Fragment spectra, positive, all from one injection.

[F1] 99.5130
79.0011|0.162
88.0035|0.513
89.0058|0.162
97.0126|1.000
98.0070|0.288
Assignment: Not annotated. tR 11.9 min.

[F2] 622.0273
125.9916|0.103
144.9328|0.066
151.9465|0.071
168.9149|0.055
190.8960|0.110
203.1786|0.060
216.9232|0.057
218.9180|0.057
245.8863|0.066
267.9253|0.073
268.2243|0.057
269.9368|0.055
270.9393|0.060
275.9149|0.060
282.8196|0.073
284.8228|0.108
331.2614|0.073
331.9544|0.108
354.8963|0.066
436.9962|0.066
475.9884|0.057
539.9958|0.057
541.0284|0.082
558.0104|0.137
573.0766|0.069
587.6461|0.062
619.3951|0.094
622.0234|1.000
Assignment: Unknown. tR 12.5 min.

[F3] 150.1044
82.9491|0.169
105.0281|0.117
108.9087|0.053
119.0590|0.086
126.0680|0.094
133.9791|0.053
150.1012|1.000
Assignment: Unassigned. tR 13.1 min.

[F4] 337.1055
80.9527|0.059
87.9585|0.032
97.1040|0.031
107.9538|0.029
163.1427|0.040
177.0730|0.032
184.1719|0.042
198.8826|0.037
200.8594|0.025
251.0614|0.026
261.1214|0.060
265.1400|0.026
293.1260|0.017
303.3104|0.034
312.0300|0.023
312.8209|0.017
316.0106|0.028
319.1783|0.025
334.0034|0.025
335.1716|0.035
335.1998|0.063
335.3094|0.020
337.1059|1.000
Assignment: Unknown. tR 13.2 min.

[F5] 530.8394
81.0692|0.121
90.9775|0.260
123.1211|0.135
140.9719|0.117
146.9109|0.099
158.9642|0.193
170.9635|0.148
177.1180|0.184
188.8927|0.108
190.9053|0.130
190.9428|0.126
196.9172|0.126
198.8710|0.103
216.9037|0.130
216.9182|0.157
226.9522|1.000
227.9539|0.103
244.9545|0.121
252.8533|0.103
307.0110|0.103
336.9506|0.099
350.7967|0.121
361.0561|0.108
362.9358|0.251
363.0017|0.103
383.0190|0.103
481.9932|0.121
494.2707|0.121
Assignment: Unknown. tR 14.0 min.

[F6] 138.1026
96.0810|0.031 C6H10N+
97.0404|0.028
109.0775|0.019
121.0764|0.033 C7H9N2+
138.1028|1.000 precursor
Assignment: C7H12N3+; most likely C7H11N3 as [M+H]+. No structure assigned. tR 14.6 min.
Candidates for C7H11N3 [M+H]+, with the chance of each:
- 2,5-dimethyl-1,3-diazepin-5-amine, CC1=NC=CC(C)(N)C=N1: 0.18
- 2-(4H-1,3-diazepin-7-yl)ethanamine, NCCC1=NC=NCC=C1: 0.11
- 4,5,6-trimethylpyrimidin-2-amine, Cc1nc(N)nc(C)c1C: 0.08
- not listed: 0.63

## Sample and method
Sample origin: Citrus sinensis
Mass spectrometer: maXis 4G
Study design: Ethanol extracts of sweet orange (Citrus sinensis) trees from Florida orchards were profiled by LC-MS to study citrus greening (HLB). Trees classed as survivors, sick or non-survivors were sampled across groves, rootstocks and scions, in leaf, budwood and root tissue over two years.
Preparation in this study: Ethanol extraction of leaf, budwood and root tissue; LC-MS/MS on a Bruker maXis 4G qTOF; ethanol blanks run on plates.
Genotype: rootstock 897 (Cleo x Flying Dragon Trifoliate)
Health: Sick
Extract: ethanol
Strain: Ruby Red scion
Material: Leaf
Setting: orchard grove
Disease rating: 4
Project: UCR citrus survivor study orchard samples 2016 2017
